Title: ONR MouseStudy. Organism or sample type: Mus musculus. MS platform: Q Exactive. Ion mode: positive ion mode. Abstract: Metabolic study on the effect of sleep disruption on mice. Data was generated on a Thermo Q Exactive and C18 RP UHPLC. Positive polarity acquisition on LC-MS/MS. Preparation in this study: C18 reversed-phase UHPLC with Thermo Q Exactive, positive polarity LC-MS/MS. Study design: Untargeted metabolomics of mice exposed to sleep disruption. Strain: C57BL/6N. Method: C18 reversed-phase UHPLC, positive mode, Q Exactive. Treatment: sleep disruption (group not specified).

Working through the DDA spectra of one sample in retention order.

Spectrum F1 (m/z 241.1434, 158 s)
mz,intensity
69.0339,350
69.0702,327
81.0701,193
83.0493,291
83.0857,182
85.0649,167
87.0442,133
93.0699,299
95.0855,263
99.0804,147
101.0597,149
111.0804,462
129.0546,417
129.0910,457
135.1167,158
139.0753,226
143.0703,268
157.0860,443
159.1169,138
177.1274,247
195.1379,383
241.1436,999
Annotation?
Peaks explained: 129.0910 C7H13O2+, 111.0804 C7H11O+. Ion C13H21O4+, likely [M+H]+ of C13H20O4; structure open. Estimated probability 0.90.

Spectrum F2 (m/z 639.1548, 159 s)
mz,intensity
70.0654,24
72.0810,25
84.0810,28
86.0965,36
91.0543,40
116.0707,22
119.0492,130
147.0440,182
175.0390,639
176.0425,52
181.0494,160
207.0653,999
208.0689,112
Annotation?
Fragments: 207.0653 C11H11O4+, 181.0494 C9H9O4+, 175.0390 C10H7O3+, 147.0440 C9H7O2+. The ion is C28H31O17+. Estimated probability 0.99.

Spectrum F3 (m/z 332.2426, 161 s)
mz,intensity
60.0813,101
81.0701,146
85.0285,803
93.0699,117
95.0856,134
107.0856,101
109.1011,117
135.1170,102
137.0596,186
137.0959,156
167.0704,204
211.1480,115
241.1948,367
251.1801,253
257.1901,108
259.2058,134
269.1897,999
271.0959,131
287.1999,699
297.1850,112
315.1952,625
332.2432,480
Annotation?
Peaks explained: 167.0704 C9H11O3+, 85.0285 C4H5O2+. Lipid: CAR 10:0;O (C17H33NO5, [M+H]+).

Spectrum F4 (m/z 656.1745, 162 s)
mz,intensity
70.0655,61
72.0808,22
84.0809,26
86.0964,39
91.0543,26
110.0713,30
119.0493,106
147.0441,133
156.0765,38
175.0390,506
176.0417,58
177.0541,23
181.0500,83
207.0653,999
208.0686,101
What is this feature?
Not annotated.

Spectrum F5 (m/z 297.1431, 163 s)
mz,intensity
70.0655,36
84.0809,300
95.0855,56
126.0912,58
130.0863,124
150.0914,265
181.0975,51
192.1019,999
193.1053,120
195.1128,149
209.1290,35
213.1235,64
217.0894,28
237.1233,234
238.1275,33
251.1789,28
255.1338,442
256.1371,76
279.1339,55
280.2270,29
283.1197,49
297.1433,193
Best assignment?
Fragments: 255.1338 C12H19N2O4+, 192.1019 C11H14NO2+, 150.0914 C9H12NO+, 84.0809 C5H10N+. Ion C14H21N2O5+, likely [M+H]+ of C14H20N2O5; structure open. Estimated probability 0.91.

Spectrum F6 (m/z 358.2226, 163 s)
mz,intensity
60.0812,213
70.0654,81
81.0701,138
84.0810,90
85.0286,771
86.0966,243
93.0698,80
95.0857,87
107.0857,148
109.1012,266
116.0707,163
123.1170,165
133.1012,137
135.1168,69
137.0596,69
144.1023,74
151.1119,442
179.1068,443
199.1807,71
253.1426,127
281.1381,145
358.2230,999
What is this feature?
Peaks explained: 179.1068 C11H15O2+, 85.0286 C4H5O2+. acylcarnitine; CAR 11:2;O2; C18H31NO6; [M+H]+.

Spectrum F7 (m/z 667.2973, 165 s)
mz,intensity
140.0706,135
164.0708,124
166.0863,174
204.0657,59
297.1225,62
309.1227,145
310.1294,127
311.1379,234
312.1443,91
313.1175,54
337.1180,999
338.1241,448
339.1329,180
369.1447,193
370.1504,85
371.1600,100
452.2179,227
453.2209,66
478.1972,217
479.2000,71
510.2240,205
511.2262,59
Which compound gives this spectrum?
Peaks explained: 452.2179 C25H30N3O5+, 337.1180 C19H17N2O4+, 311.1379 C18H19N2O3+. Ion C34H43N4O10+, likely [M+H]+ of C34H42N4O10; structure open. Estimated probability 0.93.
Chance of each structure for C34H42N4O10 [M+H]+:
  0.16 COC(=O)C1C(=O)c2c([nH]c(CC3NC(=O)C(C)=C3CCO)c2C)C1c1[nH]c(CC2NC(=O)C(C(O)CO)=C2C)c(C)c1CCC(=O)O (in silico)
  0.84 something else

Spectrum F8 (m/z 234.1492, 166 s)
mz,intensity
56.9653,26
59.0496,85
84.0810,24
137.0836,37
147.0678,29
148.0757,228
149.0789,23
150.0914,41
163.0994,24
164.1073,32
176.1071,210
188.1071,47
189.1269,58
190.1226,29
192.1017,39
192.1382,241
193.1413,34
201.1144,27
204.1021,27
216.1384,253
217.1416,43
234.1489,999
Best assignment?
Main product ions: 216.1384 C14H18NO+, 192.1382 C12H18NO+, 176.1071 C11H14NO+, 148.0757 C9H10NO+. The ion is C14H20NO2+. Estimated probability 0.97.
